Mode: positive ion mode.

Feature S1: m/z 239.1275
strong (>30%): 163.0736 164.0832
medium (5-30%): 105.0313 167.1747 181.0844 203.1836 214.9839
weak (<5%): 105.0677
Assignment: C13H19O4+; most likely C13H18O4 as [M+H]+. No structure assigned. Likely class: Benzene and substituted derivatives. tR 170 s.
Candidates for C13H18O4 [M+H]+, with the chance of each: 1-(2-hydroxypropoxy)propan-2-yl benzoate, CC(O)COCC(C)OC(=O)c1ccccc1 0.30; 3-(3-hydroxypropoxy)propyl benzoate, O=C(OCCCOCCCO)c1ccccc1 0.12; 2-(2-hydroxypropoxy)propyl benzoate, CC(O)COC(C)COC(=O)c1ccccc1 0.06; 1-(1-hydroxypropan-2-yloxy)propan-2-yl benzoate, CC(CO)OCC(C)OC(=O)c1ccccc1 0.06; 2-(1-hydroxypropan-2-yloxy)propyl benzoate, CC(CO)OC(C)COC(=O)c1ccccc1 0.03; something else 0.43

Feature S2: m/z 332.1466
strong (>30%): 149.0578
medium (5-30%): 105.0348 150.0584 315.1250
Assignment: Main product ions: 315.1250 C18H19O5+, 149.0578 C9H9O2+, 105.0348 C7H5O+. Best structure, with high confidence: Diethylene glycol dibenzoate, O=C(OCCOCCOC(=O)c1ccccc1)c1ccccc1 (C18H18O5, [M+NH4]+). Likely class: Benzene and substituted derivatives. tR 222 s.
Candidates for C18H18O5 [M+NH4]+, with the chance of each: Diethylene glycol dibenzoate, O=C(OCCOCCOC(=O)c1ccccc1)c1ccccc1 0.95; something else 0.05

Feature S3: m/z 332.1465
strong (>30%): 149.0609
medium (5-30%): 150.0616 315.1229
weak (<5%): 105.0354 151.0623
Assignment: Assigned ions: 315.1229 C18H19O5+, 149.0609 C9H9O2+. Best structure, with high confidence: Diethylene glycol dibenzoate, O=C(OCCOCCOC(=O)c1ccccc1)c1ccccc1 (C18H18O5, [M+NH4]+). Likely class: Benzene and substituted derivatives. tR 195 s.
Candidates for C18H18O5 [M+NH4]+, with the chance of each: Diethylene glycol dibenzoate, O=C(OCCOCCOC(=O)c1ccccc1)c1ccccc1 0.96; something else 0.04

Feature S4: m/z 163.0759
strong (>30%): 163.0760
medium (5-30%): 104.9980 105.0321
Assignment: Ion formula C10H11O2+; adduct and structure open. tR 83 s.
Candidates, with the chance of each: Benzoylacetone, CC(=O)CC(=O)c1ccccc1 as [M+H]+ 0.16; Allyl benzoate, C=CCOC(=O)c1ccccc1 as [M+H]+ 0.16; 3-hydroxypropyl benzoate, O=C(OCCCO)c1ccccc1 as [M+H-H2O]+ 0.05; something else 0.63

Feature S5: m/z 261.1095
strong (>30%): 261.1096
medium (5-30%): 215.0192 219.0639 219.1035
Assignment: C13H18NaO4+; most likely C13H18O4 as [M+Na]+. No structure assigned. Likely class: Benzene and substituted derivatives. Another ion of the same compound would help confirm this. tR 157 s.

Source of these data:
Acquired on: maXis
Run type: blank
Method: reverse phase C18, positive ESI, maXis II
Data set: Postmortem interval prediction using metabolomics - Soil samples during body decomposition
